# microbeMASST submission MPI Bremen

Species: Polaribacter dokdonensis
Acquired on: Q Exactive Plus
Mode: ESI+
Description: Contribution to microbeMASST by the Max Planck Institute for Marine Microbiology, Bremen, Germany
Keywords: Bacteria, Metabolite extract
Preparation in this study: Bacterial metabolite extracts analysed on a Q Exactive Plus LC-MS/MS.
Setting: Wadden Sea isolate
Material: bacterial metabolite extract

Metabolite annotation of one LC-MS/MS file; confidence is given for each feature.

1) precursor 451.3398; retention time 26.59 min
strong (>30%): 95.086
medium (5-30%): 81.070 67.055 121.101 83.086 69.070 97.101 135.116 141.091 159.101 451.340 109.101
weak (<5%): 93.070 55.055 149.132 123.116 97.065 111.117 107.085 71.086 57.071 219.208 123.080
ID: Ion formula C27H47O5+; adduct and structure open. May be an in-source fragment.
Peak assignments: 67.055 C5H7+; 69.070 C5H9+; 81.070 C6H9+; 83.086 C6H11+; 95.086 C7H11+; 97.101 C7H13+; 109.101 C8H13+; 121.101 C9H13+; 135.116 C10H15+; 141.091 C8H13O2+; 159.101 C8H15O3+; 451.340 C27H47O5+ (precursor)

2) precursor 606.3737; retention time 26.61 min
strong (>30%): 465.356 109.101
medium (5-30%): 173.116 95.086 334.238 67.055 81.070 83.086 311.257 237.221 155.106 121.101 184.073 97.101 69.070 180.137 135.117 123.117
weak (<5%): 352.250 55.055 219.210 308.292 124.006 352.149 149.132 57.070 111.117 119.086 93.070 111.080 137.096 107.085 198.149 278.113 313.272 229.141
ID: Ion formula C30H57NO9P+; adduct and structure open.
Peak assignments: 67.055 C5H7+; 69.070 C5H9+; 81.070 C6H9+; 83.086 C6H11+; 95.086 C7H11+; 97.101 C7H13+; 109.101 C8H13+; 121.101 C9H13+; 123.117 C9H15+; 135.117 C10H15+; 155.106 C9H15O2+; 173.116 C9H17O3+; 180.137 C11H18NO+; 184.073 C5H15NO4P+; 237.221 C16H29O+; 311.257 C19H35O3+; 334.238 C20H32NO3+; 465.356 C28H49O5+

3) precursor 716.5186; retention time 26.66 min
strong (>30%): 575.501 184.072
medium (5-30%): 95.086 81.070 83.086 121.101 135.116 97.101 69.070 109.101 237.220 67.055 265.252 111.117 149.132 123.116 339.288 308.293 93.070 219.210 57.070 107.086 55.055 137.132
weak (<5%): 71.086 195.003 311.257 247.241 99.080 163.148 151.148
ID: Ion formula C39H75NO8P+; adduct and structure open. Likely class: Glycerophospholipids.
Peak assignments: 55.055 C4H7+; 57.070 C4H9+; 67.055 C5H7+; 69.070 C5H9+; 71.086 C5H11+; 81.070 C6H9+; 83.086 C6H11+; 93.070 C7H9+; 95.086 C7H11+; 97.101 C7H13+; 107.086 C8H11+; 109.101 C8H13+; 111.117 C8H15+; 121.101 C9H13+; 123.116 C9H15+; 135.116 C10H15+; 137.132 C10H17+; 149.132 C11H17+; 184.072 C5H15NO4P+; 219.210 C16H27+; 237.220 C16H29O+; 265.252 C18H33O+; 311.257 C19H35O3+; 339.288 C21H39O3+; 575.501 C37H67O4+

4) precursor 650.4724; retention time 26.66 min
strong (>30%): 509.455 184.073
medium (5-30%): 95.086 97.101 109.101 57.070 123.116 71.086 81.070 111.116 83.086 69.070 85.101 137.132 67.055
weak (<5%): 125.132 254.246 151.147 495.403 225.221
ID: Ion formula C34H69NO8P+; adduct and structure open. Likely class: Glycerophospholipids.
Peak assignments: 57.070 C4H9+; 67.055 C5H7+; 69.070 C5H9+; 71.086 C5H11+; 81.070 C6H9+; 83.086 C6H11+; 85.101 C6H13+; 95.086 C7H11+; 97.101 C7H13+; 109.101 C8H13+; 111.116 C8H15+; 123.116 C9H15+; 125.132 C9H17+; 137.132 C10H17+; 184.073 C5H15NO4P+; 509.455 C32H61O4+

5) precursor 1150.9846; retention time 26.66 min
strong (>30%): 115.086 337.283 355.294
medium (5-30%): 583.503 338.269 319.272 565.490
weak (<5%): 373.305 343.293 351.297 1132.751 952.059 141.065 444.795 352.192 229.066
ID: No annotation.

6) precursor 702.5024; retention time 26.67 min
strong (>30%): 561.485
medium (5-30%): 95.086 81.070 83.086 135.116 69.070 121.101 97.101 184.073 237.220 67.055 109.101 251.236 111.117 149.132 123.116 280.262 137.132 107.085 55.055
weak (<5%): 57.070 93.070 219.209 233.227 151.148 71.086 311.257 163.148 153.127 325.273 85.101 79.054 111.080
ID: Ion formula C38H73NO8P+; adduct and structure open.
Peak assignments: 55.055 C4H7+; 57.070 C4H9+; 67.055 C5H7+; 69.070 C5H9+; 81.070 C6H9+; 83.086 C6H11+; 93.070 C7H9+; 95.086 C7H11+; 97.101 C7H13+; 107.085 C8H11+; 109.101 C8H13+; 111.117 C8H15+; 121.101 C9H13+; 123.116 C9H15+; 135.116 C10H15+; 137.132 C10H17+; 149.132 C11H17+; 184.073 C5H15NO4P+; 237.220 C16H29O+; 251.236 C17H31O+; 561.485 C36H65O4+

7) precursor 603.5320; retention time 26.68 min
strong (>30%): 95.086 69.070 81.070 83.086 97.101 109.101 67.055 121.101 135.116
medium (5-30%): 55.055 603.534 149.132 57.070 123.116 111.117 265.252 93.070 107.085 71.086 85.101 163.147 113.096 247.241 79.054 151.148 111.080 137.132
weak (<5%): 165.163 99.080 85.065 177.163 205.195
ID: Ion C39H71O4+, likely [M+H-H2O]+ of C39H72O5; structure open.
Peak assignments: 55.055 C4H7+; 57.070 C4H9+; 67.055 C5H7+; 69.070 C5H9+; 71.086 C5H11+; 79.054 C6H7+; 81.070 C6H9+; 83.086 C6H11+; 85.065 C5H9O+; 85.101 C6H13+; 93.070 C7H9+; 95.086 C7H11+; 97.101 C7H13+; 99.080 C6H11O+; 107.085 C8H11+; 109.101 C8H13+; 111.080 C7H11O+; 111.117 C8H15+; 113.096 C7H13O+; 121.101 C9H13+; 123.116 C9H15+; 135.116 C10H15+; 137.132 C10H17+; 149.132 C11H17+; 151.148 C11H19+; 163.147 C12H19+; 165.163 C12H21+; 265.252 C18H33O+; 603.534 C39H71O4+ (precursor)

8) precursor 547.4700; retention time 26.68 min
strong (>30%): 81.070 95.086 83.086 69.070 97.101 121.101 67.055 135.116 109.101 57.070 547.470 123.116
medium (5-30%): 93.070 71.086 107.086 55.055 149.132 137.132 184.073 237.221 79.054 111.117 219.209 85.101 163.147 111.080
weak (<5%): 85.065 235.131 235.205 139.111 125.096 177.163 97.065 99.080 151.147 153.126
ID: Ion C35H63O4+, likely [M+H-H2O]+ of C35H64O5; structure open. Likely class: Glycerolipids.
Peak assignments: 55.055 C4H7+; 57.070 C4H9+; 67.055 C5H7+; 69.070 C5H9+; 71.086 C5H11+; 79.054 C6H7+; 81.070 C6H9+; 83.086 C6H11+; 85.065 C5H9O+; 85.101 C6H13+; 93.070 C7H9+; 95.086 C7H11+; 97.101 C7H13+; 107.086 C8H11+; 109.101 C8H13+; 111.080 C7H11O+; 111.117 C8H15+; 121.101 C9H13+; 123.116 C9H15+; 135.116 C10H15+; 137.132 C10H17+; 149.132 C11H17+; 163.147 C12H19+; 184.073 C9H12O4+•; 237.221 C16H29O+; 547.470 C35H63O4+ (precursor)

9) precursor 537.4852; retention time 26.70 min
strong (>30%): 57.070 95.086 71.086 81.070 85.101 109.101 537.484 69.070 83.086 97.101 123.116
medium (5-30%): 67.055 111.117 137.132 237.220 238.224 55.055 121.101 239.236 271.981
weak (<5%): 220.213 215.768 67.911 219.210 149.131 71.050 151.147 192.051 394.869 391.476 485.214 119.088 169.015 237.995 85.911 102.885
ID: Ion formula probably C34H65O4+.
Peak assignments: 55.055 C4H7+; 57.070 C4H9+; 67.055 C5H7+; 69.070 C5H9+; 71.086 C5H11+; 81.070 C6H9+; 83.086 C6H11+; 85.101 C6H13+; 95.086 C7H11+; 97.101 C7H13+; 109.101 C8H13+; 111.117 C8H15+; 121.101 C9H13+; 123.116 C9H15+; 137.132 C10H17+; 219.210 C16H27+; 239.236 C16H31O+; 537.484 C34H65O4+ (precursor)

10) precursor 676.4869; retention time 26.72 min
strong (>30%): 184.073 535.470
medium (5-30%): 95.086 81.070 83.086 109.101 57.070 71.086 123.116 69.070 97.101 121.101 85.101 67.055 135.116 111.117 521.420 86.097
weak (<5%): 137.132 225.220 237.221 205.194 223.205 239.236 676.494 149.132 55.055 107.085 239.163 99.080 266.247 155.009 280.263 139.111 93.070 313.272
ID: Ion formula C36H71NO8P+; adduct and structure open.
Peak assignments: 57.070 C4H9+; 67.055 C5H7+; 69.070 C5H9+; 71.086 C5H11+; 81.070 C6H9+; 83.086 C6H11+; 85.101 C6H13+; 86.097 C5H12N+; 95.086 C7H11+; 97.101 C7H13+; 109.101 C8H13+; 111.117 C8H15+; 121.101 C9H13+; 123.116 C9H15+; 135.116 C10H15+; 137.132 C10H17+; 184.073 C5H15NO4P+; 205.194 C15H25+; 223.205 C15H27O+; 225.220 C15H29O+; 237.221 C16H29O+; 239.236 C16H31O+; 521.420 C32H57O5+; 535.470 C34H63O4+; 676.494 C36H71NO8P+ (precursor)

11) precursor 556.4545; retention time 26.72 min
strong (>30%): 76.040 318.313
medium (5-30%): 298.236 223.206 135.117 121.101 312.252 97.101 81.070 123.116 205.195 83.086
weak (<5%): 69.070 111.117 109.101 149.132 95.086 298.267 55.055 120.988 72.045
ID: Ion C32H62NO6+, likely [M+H]+ of C32H61NO6; structure open. Likely class: Carboxylic acids and derivatives.
Peak assignments: 69.070 C5H9+; 76.040 C2H6NO2+; 81.070 C6H9+; 83.086 C6H11+; 97.101 C7H13+; 111.117 C8H15+; 121.101 C9H13+; 123.116 C9H15+; 135.117 C10H15+; 205.195 C15H25+; 223.206 C15H27O+; 312.252 C18H34NO3+
Ranked candidates for C32H61NO6 [M+H]+: CC(C)CCCCCCCCCC(O)CC(=O)OC(CCCCCCCCCC(C)C)CC(=O)NCC(=O)O (in silico), p=11%; none of these, p=89%

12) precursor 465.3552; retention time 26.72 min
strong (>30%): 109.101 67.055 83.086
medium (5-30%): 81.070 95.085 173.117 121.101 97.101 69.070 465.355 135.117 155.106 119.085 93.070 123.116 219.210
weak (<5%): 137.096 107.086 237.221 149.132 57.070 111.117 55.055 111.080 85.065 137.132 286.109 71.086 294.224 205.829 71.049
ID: Ion formula probably C28H49O5+. May be an in-source fragment.
Peak assignments: 67.055 C5H7+; 69.070 C5H9+; 81.070 C6H9+; 83.086 C6H11+; 93.070 C7H9+; 95.085 C7H11+; 97.101 C7H13+; 107.086 C8H11+; 109.101 C8H13+; 119.085 C9H11+; 121.101 C9H13+; 123.116 C9H15+; 135.117 C10H15+; 137.096 C9H13O+; 155.106 C9H15O2+; 173.117 C9H17O3+; 219.210 C16H27+; 237.221 C16H29O+; 465.355 C28H49O5+ (precursor)

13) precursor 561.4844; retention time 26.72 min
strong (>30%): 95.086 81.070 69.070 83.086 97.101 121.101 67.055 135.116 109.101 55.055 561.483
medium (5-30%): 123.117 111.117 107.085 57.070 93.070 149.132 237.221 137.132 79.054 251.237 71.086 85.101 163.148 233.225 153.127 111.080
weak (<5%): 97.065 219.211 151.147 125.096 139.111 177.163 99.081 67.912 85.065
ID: Ion formula C36H65O4+; adduct and structure open.
Peak assignments: 55.055 C4H7+; 57.070 C4H9+; 67.055 C5H7+; 69.070 C5H9+; 71.086 C5H11+; 79.054 C6H7+; 81.070 C6H9+; 83.086 C6H11+; 85.101 C6H13+; 93.070 C7H9+; 95.086 C7H11+; 97.065 C6H9O+; 97.101 C7H13+; 107.085 C8H11+; 109.101 C8H13+; 111.080 C7H11O+; 111.117 C8H15+; 121.101 C9H13+; 123.117 C9H15+; 135.116 C10H15+; 137.132 C10H17+; 149.132 C11H17+; 153.127 C10H17O+; 163.148 C12H19+; 219.211 C16H27+; 233.225 C17H29+; 237.221 C16H29O+; 251.237 C17H31O+; 561.483 C36H65O4+ (precursor)

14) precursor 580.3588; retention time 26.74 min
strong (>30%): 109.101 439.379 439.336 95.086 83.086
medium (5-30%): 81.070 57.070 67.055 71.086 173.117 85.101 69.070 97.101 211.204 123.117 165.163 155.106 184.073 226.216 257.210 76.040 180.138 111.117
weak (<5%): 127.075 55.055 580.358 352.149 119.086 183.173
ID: Ion formula C28H55NO9P+; adduct and structure open.
Peak assignments: 57.070 C4H9+; 67.055 C5H7+; 69.070 C5H9+; 71.086 C5H11+; 76.040 C2H6NO2+; 81.070 C6H9+; 83.086 C6H11+; 85.101 C6H13+; 95.086 C7H11+; 97.101 C7H13+; 109.101 C8H13+; 111.117 C8H15+; 123.117 C9H15+; 127.075 C7H11O2+; 155.106 C9H15O2+; 165.163 C12H21+; 173.117 C9H17O3+; 180.138 C11H18NO+; 184.073 C5H15NO4P+; 211.204 C14H27O+; 226.216 C14H28NO+; 439.379 C27H51O4+; 580.358 C28H55NO9P+ (precursor)

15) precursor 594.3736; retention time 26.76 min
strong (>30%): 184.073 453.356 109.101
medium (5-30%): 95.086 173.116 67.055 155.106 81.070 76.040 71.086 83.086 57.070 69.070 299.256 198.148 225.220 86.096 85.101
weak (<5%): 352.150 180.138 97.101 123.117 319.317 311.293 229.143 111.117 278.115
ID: Ion formula C29H57NO9P+; adduct and structure open. Likely class: Glycerophospholipids.
Peak assignments: 57.070 C4H9+; 67.055 C5H7+; 69.070 C5H9+; 71.086 C5H11+; 76.040 C2H6NO2+; 81.070 C6H9+; 83.086 C6H11+; 85.101 C6H13+; 86.096 C5H12N+; 95.086 C7H11+; 97.101 C7H13+; 109.101 C8H13+; 123.117 C9H15+; 155.106 C9H15O2+; 173.116 C9H17O3+; 180.138 C11H18NO+; 184.073 C5H15NO4P+; 198.148 C11H20NO2+; 453.356 C27H49O5+

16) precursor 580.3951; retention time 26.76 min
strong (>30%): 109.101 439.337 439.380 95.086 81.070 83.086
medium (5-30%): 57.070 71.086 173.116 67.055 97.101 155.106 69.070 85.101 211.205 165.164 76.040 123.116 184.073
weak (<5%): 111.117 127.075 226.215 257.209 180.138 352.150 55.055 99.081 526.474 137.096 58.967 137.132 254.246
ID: Ion formula C29H59NO8P+; adduct and structure open. Likely class: Glycerophospholipids.
Peak assignments: 57.070 C4H9+; 67.055 C5H7+; 69.070 C5H9+; 71.086 C5H11+; 76.040 C2H6NO2+; 81.070 C6H9+; 83.086 C6H11+; 85.101 C6H13+; 95.086 C7H11+; 97.101 C7H13+; 109.101 C8H13+; 123.116 C9H15+; 155.106 C9H15O2+; 165.164 C12H21+; 173.116 C9H17O3+; 184.073 C5H15NO4P+; 211.205 C14H27O+

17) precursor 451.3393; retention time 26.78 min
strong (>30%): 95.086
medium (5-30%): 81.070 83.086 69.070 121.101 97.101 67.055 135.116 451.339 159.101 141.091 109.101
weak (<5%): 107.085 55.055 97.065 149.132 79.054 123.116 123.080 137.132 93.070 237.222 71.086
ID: Ion formula C27H47O5+; adduct and structure open.
Peak assignments: 67.055 C5H7+; 69.070 C5H9+; 81.070 C6H9+; 83.086 C6H11+; 95.086 C7H11+; 97.101 C7H13+; 109.101 C8H13+; 121.101 C9H13+; 135.116 C10H15+; 141.091 C8H13O2+; 159.101 C8H15O3+; 451.339 C27H47O5+ (precursor)

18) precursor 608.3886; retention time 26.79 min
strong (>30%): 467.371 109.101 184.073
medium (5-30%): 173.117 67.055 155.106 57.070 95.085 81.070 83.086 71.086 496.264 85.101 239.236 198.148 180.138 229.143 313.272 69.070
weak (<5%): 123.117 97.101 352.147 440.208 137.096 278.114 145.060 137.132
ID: Ion formula C30H59NO9P+; adduct and structure open.
Peak assignments: 57.070 C4H9+; 67.055 C5H7+; 69.070 C5H9+; 71.086 C5H11+; 81.070 C6H9+; 83.086 C6H11+; 85.101 C6H13+; 95.085 C7H11+; 97.101 C7H13+; 109.101 C8H13+; 123.117 C9H15+; 155.106 C9H15O2+; 173.117 C9H17O3+; 180.138 C11H18NO+; 184.073 C5H15NO4P+; 198.148 C11H20NO2+; 229.143 C12H21O4+; 239.236 C16H31O+; 467.371 C28H51O5+; 496.264 C22H43NO9P+
